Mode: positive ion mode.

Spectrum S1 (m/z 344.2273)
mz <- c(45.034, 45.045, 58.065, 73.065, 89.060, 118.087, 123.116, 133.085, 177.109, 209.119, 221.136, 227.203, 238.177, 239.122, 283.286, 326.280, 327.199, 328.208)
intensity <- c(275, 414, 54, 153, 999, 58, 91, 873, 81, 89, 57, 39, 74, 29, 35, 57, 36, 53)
heptaethylene glycol, OCCOCCOCCOCCOCCOCCOCCO; C14H30O8, [M+NH4]+. No standard was run.
Chance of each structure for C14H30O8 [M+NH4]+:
94% heptaethylene glycol, OCCOCCOCCOCCOCCOCCOCCO
6% not listed
Assigned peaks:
45.034 = C2H5O+
73.065 = C4H9O+
89.060 = C4H9O2+ from *CCOCCO
123.116 = C9H15+
133.085 = C6H13O3+ from *CCOCCOCCO

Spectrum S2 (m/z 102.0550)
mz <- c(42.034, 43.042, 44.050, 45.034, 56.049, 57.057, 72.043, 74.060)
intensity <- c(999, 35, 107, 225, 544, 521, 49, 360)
Likely formula C4H7NO2 ([M+H]+, ion C4H8NO2+).
Chance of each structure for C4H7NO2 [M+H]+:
10% 3-(dimethylamino)oxiran-2-one, CN(C)C1OC1=O
7% 1-methylaziridine-2-carboxylic acid, CN1CC1C(=O)O
83% not listed
Assigned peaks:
42.034 = C2H4N+ (C2H4O2 lost)
44.050 = C2H6N+ (C2H2O2 lost)
45.034 = C2H5O+ (C2H3NO lost)
56.049 = C3H6N+ (CH2O2 lost)
74.060 = C3H8NO+ (CO lost)

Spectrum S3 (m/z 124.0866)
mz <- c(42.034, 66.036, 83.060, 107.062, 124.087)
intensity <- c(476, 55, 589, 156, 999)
The ion is C6H10N3+.
Assigned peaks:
42.034 = C2H4N+ (C4H6N2 lost)
83.060 = C4H7N2+ (C2H3N lost)
124.087 = precursor

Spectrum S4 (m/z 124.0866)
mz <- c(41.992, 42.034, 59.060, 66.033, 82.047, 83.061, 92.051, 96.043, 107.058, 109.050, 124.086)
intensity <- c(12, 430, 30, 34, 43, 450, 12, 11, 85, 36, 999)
The ion is C6H10N3+.
Assigned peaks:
42.034 = C2H4N+ (C4H6N2 lost)
59.060 = C2H7N2+ (C4H3N lost)
66.033 = C4H4N+ (C2H6N2 lost)
83.061 = C4H7N2+ (C2H3N lost)
124.086 = precursor

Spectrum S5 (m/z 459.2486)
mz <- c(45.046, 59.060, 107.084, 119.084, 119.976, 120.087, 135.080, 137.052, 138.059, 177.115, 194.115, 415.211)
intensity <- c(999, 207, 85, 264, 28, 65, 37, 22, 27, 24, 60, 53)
Not annotated.

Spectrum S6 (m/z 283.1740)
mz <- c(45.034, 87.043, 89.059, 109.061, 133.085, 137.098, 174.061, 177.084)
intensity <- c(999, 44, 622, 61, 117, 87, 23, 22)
Hexaethylene glycol, OCCOCCOCCOCCOCCOCCO; C12H26O7, [M+H]+. No standard was run.
Chance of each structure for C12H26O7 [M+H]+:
95% Hexaethylene glycol, OCCOCCOCCOCCOCCOCCO
5% not listed
Assigned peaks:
45.034 = C2H5O+
89.059 = C4H9O2+ from *CCOCCO
133.085 = C6H13O3+ from *CCOCCOCCO

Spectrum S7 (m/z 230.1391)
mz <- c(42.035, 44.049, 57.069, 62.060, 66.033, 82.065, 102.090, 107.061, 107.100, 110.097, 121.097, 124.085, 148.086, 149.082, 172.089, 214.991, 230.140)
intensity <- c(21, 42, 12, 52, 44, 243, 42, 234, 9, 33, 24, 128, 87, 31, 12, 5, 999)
The ion is C12H16N5+.
Assigned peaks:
44.049 = C2H6N+ (C10H10N4 lost)
57.069 = C4H9+ (C8H7N5 lost)
66.033 = C4H4N+ (C8H12N4 lost)
82.065 = C5H8N+ (C7H8N4 lost)
107.061 = C6H7N2+ (C6H9N3 lost)
148.086 = C8H10N3+ (C4H6N2 lost)
149.082 = C7H9N4+ (C5H7N lost)
230.140 = precursor

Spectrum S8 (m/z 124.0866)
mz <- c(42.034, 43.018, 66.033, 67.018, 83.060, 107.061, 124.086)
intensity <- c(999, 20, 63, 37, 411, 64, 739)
The ion is C6H10N3+.
Assigned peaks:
42.034 = C2H4N+ (C4H6N2 lost)
66.033 = C4H4N+ (C2H6N2 lost)
83.060 = C4H7N2+ (C2H3N lost)
107.061 = C6H7N2+ (NH3 lost)
124.086 = precursor

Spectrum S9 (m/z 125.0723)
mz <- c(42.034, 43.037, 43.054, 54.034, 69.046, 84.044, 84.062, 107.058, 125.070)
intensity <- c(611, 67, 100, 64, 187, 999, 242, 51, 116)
The ion is C6H9N2O+.
Assigned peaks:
42.034 = C2H4N+ (C4H5NO lost)
43.054 = C3H7+ (C3H2N2O lost)
54.034 = C3H4N+ (C3H5NO lost)
84.044 = C4H6NO+ (C2H3N lost)
125.070 = precursor

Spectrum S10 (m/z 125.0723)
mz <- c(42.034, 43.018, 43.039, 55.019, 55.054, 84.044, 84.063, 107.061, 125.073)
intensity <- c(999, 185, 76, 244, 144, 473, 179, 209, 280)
The ion is C6H9N2O+.
Assigned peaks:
42.034 = C2H4N+ (C4H5NO lost)
43.018 = C2H3O+ (C4H6N2 lost)
55.054 = C4H7+ (C2H2N2O lost)
84.044 = C4H6NO+ (C2H3N lost)

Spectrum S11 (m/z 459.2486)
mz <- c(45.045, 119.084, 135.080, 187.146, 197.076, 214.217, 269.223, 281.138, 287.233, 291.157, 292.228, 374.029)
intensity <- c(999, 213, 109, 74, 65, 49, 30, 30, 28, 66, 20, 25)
No annotation.

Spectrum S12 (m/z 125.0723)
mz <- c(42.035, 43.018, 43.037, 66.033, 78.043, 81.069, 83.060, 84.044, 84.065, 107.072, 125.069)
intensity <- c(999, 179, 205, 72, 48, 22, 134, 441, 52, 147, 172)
The ion is C6H9N2O+.
Assigned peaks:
42.035 = C2H4N+ (C4H5NO lost)
43.018 = C2H3O+ (C4H6N2 lost)
83.060 = C4H7N2+ (C2H2O lost)
84.044 = C4H6NO+ (C2H3N lost)

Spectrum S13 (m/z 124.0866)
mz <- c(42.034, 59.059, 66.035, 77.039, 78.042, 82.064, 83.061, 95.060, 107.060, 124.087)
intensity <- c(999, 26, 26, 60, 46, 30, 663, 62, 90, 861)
The ion is C6H10N3+.
Assigned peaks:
42.034 = C2H4N+ (C4H6N2 lost)
83.061 = C4H7N2+ (C2H3N lost)
95.060 = C5H7N2+ (CH3N lost)
107.060 = C6H7N2+ (NH3 lost)
124.087 = precursor

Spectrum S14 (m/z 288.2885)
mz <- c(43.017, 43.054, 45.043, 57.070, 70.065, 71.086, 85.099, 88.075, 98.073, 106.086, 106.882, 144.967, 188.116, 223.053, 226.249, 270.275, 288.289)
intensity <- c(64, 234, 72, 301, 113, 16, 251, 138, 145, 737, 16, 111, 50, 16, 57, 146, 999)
The ion is C17H38NO2+.
Assigned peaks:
43.017 = C2H3O+
43.054 = C3H7+
57.070 = C4H9+
288.289 = precursor

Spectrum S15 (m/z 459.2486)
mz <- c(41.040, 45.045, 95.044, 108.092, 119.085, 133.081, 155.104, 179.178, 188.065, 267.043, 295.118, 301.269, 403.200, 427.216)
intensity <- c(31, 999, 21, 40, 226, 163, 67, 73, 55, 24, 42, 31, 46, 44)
No confident match or formula.

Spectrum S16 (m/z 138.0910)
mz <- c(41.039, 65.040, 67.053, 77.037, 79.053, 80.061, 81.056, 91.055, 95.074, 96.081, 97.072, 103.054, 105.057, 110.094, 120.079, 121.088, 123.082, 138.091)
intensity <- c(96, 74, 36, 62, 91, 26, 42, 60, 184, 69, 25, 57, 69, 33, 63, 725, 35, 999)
Likely formula C8H11NO ([M+H]+, ion C8H12NO+).
Chance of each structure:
25% 2,4,6-Trimethylpyridine 1-oxide, Cc1cc(C)[n+]([O-])c(C)c1 as [M+H]+
13% 1-hydroxy-2,4,5-trimethylpyridin-1-ium, Cc1cc(C)[n+](O)cc1C as [M]+
9% 1-hydroxy-2,3,6-trimethylpyridin-1-ium, Cc1ccc(C)[n+](O)c1C as [M]+
7% 1-hydroxy-2,3,4-trimethylpyridin-1-ium, Cc1cc[n+](O)c(C)c1C as [M]+
4% 2,3,5-trimethyl-1-oxidopyridin-1-ium, Cc1cc(C)c(C)[n+]([O-])c1 as [M+H]+
42% not listed
Assigned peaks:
41.039 = C3H5+ (C5H7NO lost)
67.053 = C5H7+ (C3H5NO lost)
79.053 = C6H7+ (C2H5NO lost)
91.055 = C7H7+ (CH5NO lost)
96.081 = C6H10N+ (C2H2O lost)
103.054 = C8H7+ (H2O + NH3 lost)
121.088 = C8H11N+•
138.091 = precursor

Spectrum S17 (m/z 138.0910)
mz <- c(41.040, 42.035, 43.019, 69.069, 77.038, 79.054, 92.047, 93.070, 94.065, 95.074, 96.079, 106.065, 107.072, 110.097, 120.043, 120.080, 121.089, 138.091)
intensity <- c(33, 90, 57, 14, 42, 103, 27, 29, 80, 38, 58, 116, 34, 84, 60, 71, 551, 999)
The ion is C8H12NO+.
Chance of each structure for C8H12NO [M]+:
12% 1-hydroxy-2,4,6-trimethylpyridin-1-ium, Cc1cc(C)[n+](O)c(C)c1
8% 1-hydroxy-2,3,6-trimethylpyridin-1-ium, Cc1ccc(C)[n+](O)c1C
7% 1-hydroxy-3,4,5-trimethylpyridin-1-ium, Cc1c[n+](O)cc(C)c1C
3% 1-hydroxy-2,4,5-trimethylpyridin-1-ium, Cc1cc(C)[n+](O)cc1C
3% 1-hydroxy-2,3,5-trimethylpyridin-1-ium, Cc1cc(C)c(C)[n+](O)c1
67% not listed
Assigned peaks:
43.019 = C2H3O+ (C6H9N lost)
77.038 = C6H5+ (C2H7NO lost)
79.054 = C6H7+ (C2H5NO lost)
93.070 = C7H9+ (CH3NO lost)
94.065 = C6H8N+ (C2H4O lost)
106.065 = C7H8N+ (CH4O lost)
120.080 = C8H10N+ (H2O lost)
121.089 = C8H11N+•
138.091 = precursor

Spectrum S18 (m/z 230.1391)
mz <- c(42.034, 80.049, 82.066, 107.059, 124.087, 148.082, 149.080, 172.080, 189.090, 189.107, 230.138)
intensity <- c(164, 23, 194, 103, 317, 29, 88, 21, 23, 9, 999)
The ion is C12H16N5+.
Assigned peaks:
42.034 = C2H4N+ (C10H12N4 lost)
80.049 = C5H6N+ (C7H10N4 lost)
82.066 = C5H8N+ (C7H8N4 lost)
124.087 = C6H10N3+ (C6H6N2 lost)
230.138 = precursor

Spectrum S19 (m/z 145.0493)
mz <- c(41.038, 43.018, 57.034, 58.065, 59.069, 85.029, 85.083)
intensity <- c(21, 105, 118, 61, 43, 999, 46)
The ion is C6H9O4+.
Assigned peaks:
43.018 = C2H3O+ (C4H6O3 lost)
57.034 = C3H5O+ (C3H4O3 lost)
85.029 = C4H5O2+ (C2H4O2 lost)

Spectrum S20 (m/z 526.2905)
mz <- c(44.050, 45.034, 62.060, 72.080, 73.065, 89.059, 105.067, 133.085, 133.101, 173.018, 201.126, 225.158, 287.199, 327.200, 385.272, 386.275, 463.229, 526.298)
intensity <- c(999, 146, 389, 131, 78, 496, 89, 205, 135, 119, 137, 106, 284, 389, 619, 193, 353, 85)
Fragments are those of a lysophosphatidylethanolamine. Mass fits LPE 22:6, C27H44NO7P, as [M+H]+.
Assigned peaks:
44.050 = C2H6N+
45.034 = C2H5O+
62.060 = C2H8NO+
72.080 = C4H10N+
73.065 = C4H9O+
133.101 = C10H13+
201.126 = C14H17O+
287.199 = C19H27O2+
327.200 = C24H25N+•
526.298 = precursor

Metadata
Species: Homo sapiens
Instrument: 6545 Q-TOF LC/MS
Study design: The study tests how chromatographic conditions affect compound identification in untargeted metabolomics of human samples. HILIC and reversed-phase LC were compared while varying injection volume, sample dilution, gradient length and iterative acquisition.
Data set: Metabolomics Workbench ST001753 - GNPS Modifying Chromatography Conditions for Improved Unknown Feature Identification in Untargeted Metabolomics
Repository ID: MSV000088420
